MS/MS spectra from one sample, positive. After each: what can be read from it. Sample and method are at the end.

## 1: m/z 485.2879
# >70%
313.2737 [C19H37O3+]
# 10-30%
155.0101 [C3H8O5P+], 314.2782
# <10%
95.0864, 98.9846, 109.1009 [C8H13+], 173.0208 [C3H10O6P+], 239.2354, 315.2803
Interpretation: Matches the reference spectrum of LPG 16:0: C22H45O9P, ion [M+H]+. Branching and the place of the chain on the backbone are not determined. Observed at 427 s.

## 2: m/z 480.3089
# >70%
339.2887 [C21H39O3+]
# 10-30%
308.2942 [C20H38NO+], 340.2929, 461.2062
# <10%
97.1016, 109.0995, 121.1025, 135.1146, 149.1333, 155.0110 [C3H8O5P+], 216.0597, 265.2526 [C18H33O+], 309.2991, 313.2748 [C19H37O3+]
Interpretation: lysophosphatidylethanolamine; LPE 18:1; C23H46NO7P; [M+H]+. Observed at 430 s.

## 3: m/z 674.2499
# >70%
171.0650 [C8H11O4+]
# 10-30%
139.0388 [C7H7O3+], 145.0490 [C6H9O4+]
# <10%
85.0281 [C4H5O2+], 97.0276, 127.0382 [C6H7O3+], 163.0589, 172.0696, 237.0745 [C12H13O5+], 279.0881, 297.0967 [C14H17O7+], 333.1196, 348.0900, 365.1085
Interpretation: C26H44NO19+; most likely C26H40O19 as [M+NH4]+. No structure assigned. Observed at 30 s.

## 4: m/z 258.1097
# >70%
125.0002 [C2H6O4P+], 184.0735 [C5H15NO4P+ phosphocholine head group]
# 30-70%
104.1073 [C5H14NO+ choline], 140.0681
# 10-30%
86.0966 [C5H12N+], 98.9845 [H4O4P+]
# <10%
71.0724, 74.0974, 141.0707, 143.0095, 166.0634 [C5H13NO3P+ (piece *P(=O)([O-])OCC[N+](C)(C)C)], 185.0773, 258.1085 [precursor]
Interpretation: [M+H]+ of Glycero-3-phosphocholine (C8H20NO6P); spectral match. C[N+](C)(C)CCOP(=O)([O-])OCC(O)CO. Observed at 15 s.

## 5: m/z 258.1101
# >70%
124.9994 [C2H6O4P+]
# 30-70%
104.1069 [C5H14NO+ choline], 184.0723 [C5H15NO4P+ phosphocholine head group]
# 10-30%
86.0962 [C5H12N+], 98.9840 [H4O4P+]
# <10%
97.0307, 105.1107, 124.0396, 143.0085, 166.0622 [C5H13NO3P+ (piece *P(=O)([O-])OCC[N+](C)(C)C)], 185.0769, 258.1087 [precursor]
Interpretation: Glycero-3-phosphocholine, C8H20NO6P, [M+H]+, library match (level 2). SMILES C[N+](C)(C)CCOP(=O)([O-])OCC(O)CO. Observed at 19 s.

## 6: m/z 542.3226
# >70%
483.2485 [C23H41NaO7P+ (loss of C3H9N)]
# 10-30%
104.1073 [C5H14NO+], 146.9810 [C2H5NaO4P+], 337.2744 [C21H37O3+], 484.2518, 542.3220 [precursor]
# <10%
86.0961, 105.1102, 184.0747, 338.2773, 473.1987, 485.2545, 502.3306
Interpretation: C26H50NNaO7P+; most likely C26H50NO7P as [M+Na]+. No structure assigned. Likely class: Glycerophospholipids. Observed at 410 s.

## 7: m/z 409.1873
# >70%
188.0705 [C11H10NO2+]
# 10-30%
146.0598 [C9H8NO+], 189.0744, 205.0975 [C11H13N2O2+]
# <10%
132.0802, 144.0808 [C10H10N+], 147.0637, 159.0913 [C10H11N2+], 206.0995
Interpretation: Ion formula C22H25N4O4+; adduct and structure open. Observed at 56 s.
Ranked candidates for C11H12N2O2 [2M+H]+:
  Tryptophan, NC(Cc1c[nH]c2ccccc12)C(=O)O, p=0.30
  something else, p=0.70

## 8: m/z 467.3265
# >70%
188.0704 [C11H10NO2+]
# 30-70%
159.0917 [C10H11N2+]
# 10-30%
146.0590 [C9H8NO+], 189.0739, 205.0967 [C11H13N2O2+]
# <10%
123.0452, 130.0613, 132.0803 [C9H10N+], 144.0782, 147.0596, 160.0946, 170.0589 [C11H8NO+], 206.1004, 421.3213 [C28H41N2O+ (loss of CH2O2)]
Interpretation: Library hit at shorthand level: FA 18:2 amide of tryptophan | C29H42N2O3 | [M+H]+. Observed at 502 s.

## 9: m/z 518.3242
# >70%
184.0734 [C5H15NO4P+]
# 10-30%
104.1073 [C5H14NO+], 337.2746 [C21H37O3+], 518.3224 [precursor]
# <10%
86.0963, 125.0008, 185.0760, 198.9753, 258.1169, 500.3157
Interpretation: Lipid: LPC 18:3 (C26H48NO7P, [M+H]+). Observed at 392 s.

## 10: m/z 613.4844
# >70%
613.4820 [precursor]
# 30-70%
335.2582 [C21H35O3+]
# 10-30%
109.1007 [C8H13+], 135.1159 [C10H15+], 259.2070, 261.2203 [C18H29O+], 336.2614, 337.2715, 595.4722 [C39H63O4+ (loss of H2O)]
# <10%
95.0849 [C7H11+], 119.0856 [C9H11+], 149.1326 [C11H17+], 161.1329 [C12H17+], 521.4404
Interpretation: C39H65O5+; most likely C39H64O5 as [M+H]+. No structure assigned. Likely class: Glycerolipids. Observed at 575 s.

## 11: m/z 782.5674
# >70%
184.0729
# 10-30%
146.9814 [C2H5NaO4P+], 782.5687 [precursor]
# <10%
185.0767, 577.5200 [C37H69O4+], 599.5008, 600.5060, 723.4944 [C39H73NaO8P+ (loss of C3H9N)], 724.4971
Interpretation: Ion formula C42H82NNaO8P+; adduct and structure open. Observed at 536 s.

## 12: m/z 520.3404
# >70%
184.0732 [C5H15NO4P+]
# 10-30%
104.1069 [C5H14NO+], 520.3400 [precursor]
# <10%
86.0967, 124.9996 [C2H6O4P+], 185.0764, 258.1104, 337.2739, 502.3293 [C26H49NO6P+ (loss of H2O)]
Interpretation: Level 3: LPC 18:2 | C26H50NO7P | [M+H]+. Observed at 410 s.

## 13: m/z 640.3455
# >70%
337.2741 [C21H37O3+]
# 30-70%
188.0918 [C8H14NO4+], 556.3049 [C28H47NO8P+ (loss of CH8O4)]
# 10-30%
122.0591 [C7H8NO+], 152.0698 [C8H10NO2+], 206.0996, 294.0748, 338.2773, 538.2933 [C28H45NO7P+], 557.3024
# <10%
220.0352, 289.0070, 461.2032, 604.3267 [C29H51NO10P+ (loss of 2 H2O)]
Interpretation: C29H55NO12P+; most likely C29H54NO12P as [M+H]+. No structure assigned. Observed at 399 s.
Ranked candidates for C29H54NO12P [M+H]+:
  CCCCCC=CCC=CCCCCCCCC(=O)OCC(O)COP(=O)(O)OCCNCC1(O)OCC(O)C(O)C1O, p=0.44
  CCCCCC=CCC=CCCCCCCCC(=O)OC(CO)COP(=O)(O)OCCNCC1(O)OCC(O)C(O)C1O, p=0.27
  Hexosyl LPE 18:2, CCCCCC=CCC=CCCCCCCCC(=O)OC(CO)COP(=O)(O)OCCNC1OC(CO)C(O)C(O)C1O, p=0.06
  something else, p=0.23

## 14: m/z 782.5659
# >70%
184.0730
# 10-30%
146.9824 [C2H5NaO4P+], 782.5643 [precursor]
# <10%
185.0762, 577.5208, 599.4997, 600.5024, 723.4918 [C39H73NaO8P+ (loss of C3H9N)], 724.4998
Interpretation: C42H82NO8P, seen as [M+Na]+: PC 34:1. Observed at 525 s.

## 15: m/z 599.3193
# >70%
339.2895 [C21H39O3+]
# 10-30%
155.0102 [C3H8O5P+], 340.2925
# <10%
95.0854, 98.9841 [H4O4P+], 135.1166, 173.0207, 261.0355, 265.2533 [C18H33O+], 335.0735, 341.2957
Interpretation: C27H52O12P+; most likely C27H51O12P as [M+H]+. No structure assigned. Likely class: Glycerophospholipids. Observed at 417 s.

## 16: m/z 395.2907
# >70%
133.0603 [C4H9N2O3+]
# 10-30%
81.0703 [C6H9+], 87.0555 [C3H7N2O+], 88.0398 [C3H6NO2+], 95.0855 [C7H11+], 116.0340 [C4H6NO3+], 263.2372 [C18H31O+]
# <10%
74.0249, 109.1029, 121.1008 [C9H13+], 133.1022, 134.0624, 161.1326 [C12H17+], 245.2254 [C18H29+]
Interpretation: [M+H]+ of FA 18:2 amide of asparagine, C22H38N2O4; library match, given at the level the spectrum supports. Observed at 434 s.

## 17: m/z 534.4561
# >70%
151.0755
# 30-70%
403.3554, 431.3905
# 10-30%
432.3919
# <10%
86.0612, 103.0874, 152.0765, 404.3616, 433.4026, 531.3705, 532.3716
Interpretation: Not annotated. Observed at 553 s.

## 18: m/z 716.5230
# >70%
575.5016 [C37H67O4+]
# 30-70%
576.5084 [C33H71NO4P+]
# 10-30%
577.5101
# <10%
123.1167 [C9H15+], 184.0738 [C5H15NO4P+], 239.2343, 263.2360 [C18H31O+], 282.2784 [C18H36NO+], 306.2777 [C20H36NO+], 313.2739 [C19H37O3+], 573.4961, 575.4276, 714.4822
Interpretation: Ion formula C39H75NO8P+; adduct and structure open. Likely class: Glycerophospholipids. Observed at 566 s.

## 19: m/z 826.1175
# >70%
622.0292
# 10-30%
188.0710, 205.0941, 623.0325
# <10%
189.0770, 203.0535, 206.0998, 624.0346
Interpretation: No confident match or formula. Observed at 60 s.

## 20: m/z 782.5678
# >70%
146.9815 [C2H5NaO4P+], 184.0729, 782.5680 [precursor]
# 30-70%
599.5016, 723.4932 [C39H73NaO8P+ (loss of C3H9N)]
# 10-30%
577.5187, 578.5233, 600.5039, 724.4963
# <10%
86.0965 [C5H12N+], 164.9923 [C2H7NaO5P+], 467.2553, 601.5113, 725.4992
Interpretation: Ion formula C42H82NNaO8P+; adduct and structure open. Observed at 543 s.

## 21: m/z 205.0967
# >70%
118.0648 [C8H8N+ (piece *c1c[nH]c2ccccc12)], 146.0596 [C9H8NO+ (loss of C2H5NO)]
# 30-70%
143.0724 [C10H9N+•], 144.0803 [C10H10N+ (loss of CH3NO2)]
# 10-30%
115.0541 [C9H7+ (loss of C2H6N2O2)], 117.0582, 130.0650 [C9H8N+ indolylmethyl (quinolinium)], 132.0804 [C9H10N+ (piece *Cc1c[nH]c2ccccc12)], 142.0645 [C10H8N+ (loss of CH5NO2)], 159.0915 [C10H11N2+ tryptophan immonium], 170.0597 [C11H8NO+ (loss of H2O + NH3)], 188.0700 [C11H10NO2+ (loss of NH3)]
# <10%
119.0679, 147.0630
Interpretation: [M+H]+ of Tryptophan (C11H12N2O2); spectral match. NC(Cc1c[nH]c2ccccc12)C(=O)O. Observed at 54 s.

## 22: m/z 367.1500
# >70%
188.0702 [C11H10NO2+]
# 30-70%
144.0809 [C10H10N+], 146.0597 [C9H8NO+], 156.0803 [C11H10N+]
# 10-30%
130.0657 [C9H8N+], 132.0804 [C9H10N+], 170.0606 [C11H8NO+], 183.0909 [C12H11N2+], 189.0749, 218.0659 [C8H12NO6+], 229.0967 [C13H13N2O2+], 303.1348 [C16H19N2O4+ (loss of CH2O2 + H2O)], 332.1120 [C17H18NO6+ (loss of H2O + NH3)]
# <10%
147.0616
Interpretation: Level 3: C17H22N2O7 | [M+H]+ | 1-beta-D-Glucopyranosyl-L-tryptophan or isomer | NC(Cc1cn(C2OC(CO)C(O)C(O)C2O)c2ccccc12)C(=O)O. Observed at 53 s.

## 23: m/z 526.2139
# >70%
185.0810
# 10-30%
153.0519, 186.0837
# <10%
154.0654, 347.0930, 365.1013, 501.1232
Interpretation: Unassigned. Observed at 119 s.

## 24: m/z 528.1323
# >70%
528.1324 [precursor]
# 30-70%
347.0951 [C12H20NaO10+]
# 10-30%
365.1051 [C12H22NaO11+]
# <10%
164.0316 [C6H7NNaO3+], 185.0445 [C8H9O5+], 186.0151 [C8H5NNaO3+], 201.0383 [C8H9O6+], 202.0472 [C9H9NNaO3+], 203.0522 [C6H12NaO6+], 259.0805 [C11H15O7+], 287.0719, 331.1002 [C12H20NaO9+], 348.0981, 393.0992 [C13H22NaO12+]
Interpretation: C20H27NNaO14+; most likely C20H27NO14 as [M+Na]+. No structure assigned. Observed at 99 s.
Ranked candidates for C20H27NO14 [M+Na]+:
  DIBOA + O-Hex-Hex, O=C1C(OC2OC(CO)C(OC3OC(CO)C(O)C(O)C3O)C(O)C2O)Oc2ccccc2N1O, p=0.20
  O=C1C(OC2OC(COC3OC(CO)C(O)C(O)C3O)C(O)C(O)C2O)Oc2ccccc2N1O (in silico), p=0.08
  something else, p=0.72

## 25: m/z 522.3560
# >70%
184.0732 [C5H15NO4P+]
# 10-30%
104.1070 [C5H14NO+], 522.3558 [precursor]
# <10%
86.0969, 124.9996 [C2H6O4P+], 185.0765, 258.1100, 339.2895 [C21H39O3+], 504.3447 [C26H51NO6P+ (loss of H2O)]
Interpretation: lysophosphatidylcholine; LPC 18:1; C26H52NO7P; [M+H]+. Observed at 431 s.

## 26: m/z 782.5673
# >70%
184.0732
# 10-30%
146.9809 [C2H5NaO4P+], 723.4924 [C39H73NaO8P+ (loss of C3H9N)], 782.5689 [precursor]
# <10%
185.0762, 577.5198 [C37H69O4+], 599.5018, 600.5046, 724.5003
Interpretation: Ion formula C42H82NNaO8P+; adduct and structure open. Observed at 495 s.

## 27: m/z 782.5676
# >70%
146.9815 [C2H5NaO4P+], 782.5667 [precursor]
# 30-70%
184.0731, 577.5196 [C37H69O4+], 599.5008, 723.4937 [C39H73NaO8P+ (loss of C3H9N)], 724.4971
# 10-30%
578.5230, 600.5049
# <10%
86.0964 [C5H12N+], 164.9926 [C2H7NaO5P+], 467.2543 [C23H41NaO6P+], 601.5088, 725.4993
Interpretation: C42H82NNaO8P+; most likely C42H82NO8P as [M+Na]+. No structure assigned. Likely class: Glycerophospholipids. Observed at 515 s.

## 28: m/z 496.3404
# >70%
184.0733 [C5H15NO4P+]
# 10-30%
104.1070 [C5H14NO+], 496.3400 [precursor]
# <10%
86.0965 [C5H12N+], 124.9993 [C2H6O4P+], 185.0766, 258.1117, 313.2737 [C19H37O3+], 478.3308 [C24H49NO6P+ (loss of H2O)]
Interpretation: Level 3: LPC 16:0 | C24H50NO7P | [M+H]+. Observed at 423 s.

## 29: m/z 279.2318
# >70%
81.0696 [C6H9+], 95.0850 [C7H11+]
# 30-70%
105.0686, 107.0848 [C8H11+], 109.1008 [C8H13+], 121.1018 [C9H13+], 131.0851 [C10H11+], 133.1018 [C10H13+], 135.1171 [C10H15+], 147.1169 [C11H15+], 279.2290 [precursor]
# 10-30%
67.0563, 137.1328 [C10H17+], 149.1336
Interpretation: Ion formula C18H31O2+; adduct and structure open. Observed at 378 s.

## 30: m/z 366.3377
# >70%
307.2632 [C20H35O2+ (loss of C3H9N)]
# 10-30%
308.2651, 366.3368 [precursor]
# <10%
81.0709, 95.0854 [C7H11+], 106.0505, 109.1012 [C8H13+], 123.1171, 135.1162, 309.2687
Interpretation: C23H44NO2+; most likely C23H44NO2 as [M]+. No structure assigned. Observed at 446 s.

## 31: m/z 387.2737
# >70%
205.1314 [C10H18N2NaO+]
# 10-30%
178.1200 [C9H17NNaO+], 206.1326
Interpretation: Ion formula C20H36N4NaO2+; adduct and structure open. Observed at 247 s.

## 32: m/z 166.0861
# >70%
103.0545 [C8H7+ (loss of CH5NO2)], 120.0808 [C8H10N+ phenylalanine immonium]
# 10-30%
105.0449
# <10%
79.0547 [C6H7+ (piece *c1ccccc1)], 91.0546 [C7H7+ benzyl/tropylium], 93.0691 [C7H9+ (piece *Cc1ccccc1)], 95.0487 [C6H7O+ (loss of C3H5NO)], 104.0575, 107.0477, 118.0636, 119.0737, 121.0838
Interpretation: [M+H]+, C9H11NO2, NC(Cc1ccccc1)C(=O)O, Phenylalanine [level 2]. Observed at 33 s.

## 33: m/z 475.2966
# >70%
251.0448, 307.1088 [C16H20O4P+], 363.1732 [C20H28O4P+]
# 10-30%
252.0490, 308.1120, 364.1750
# <10%
147.1170, 184.0720, 251.0098, 419.2358 [C24H36O4P+ (loss of C4H8)]
Interpretation: C28H44O4P+; most likely C28H43O4P as [M+H]+. No structure assigned. Observed at 495 s.
Ranked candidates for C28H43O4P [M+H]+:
  bis(2,4-ditert-butylphenyl) hydrogen phosphate, CC(C)(C)c1ccc(OP(=O)(O)Oc2ccc(C(C)(C)C)cc2C(C)(C)C)c(C(C)(C)C)c1, p=0.30
  bis(2,6-ditert-butylphenyl) hydrogen phosphate, CC(C)(C)c1cccc(C(C)(C)C)c1OP(=O)(O)Oc1c(C(C)(C)C)cccc1C(C)(C)C, p=0.07
  CC(C)(C)CC(C)(C)c1ccc(OP(=O)(O)Oc2ccc(C(C)(C)CC(C)(C)C)cc2)cc1, p=0.04
  bis(3,5-ditert-butylphenyl) hydrogen phosphate, CC(C)(C)c1cc(OP(=O)(O)Oc2cc(C(C)(C)C)cc(C(C)(C)C)c2)cc(C(C)(C)C)c1, p=0.03
  something else, p=0.56

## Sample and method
Source given for the study: food metagenome
Mass spectrometer: maXis
Setting: solid material, frozen
Extract: ethanol-water (19:1)
Material: Mixed_seeds
Method: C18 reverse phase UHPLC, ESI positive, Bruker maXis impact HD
Food category: food_source_plant
Data set: GFOP - Food - Beverage - Data set 1
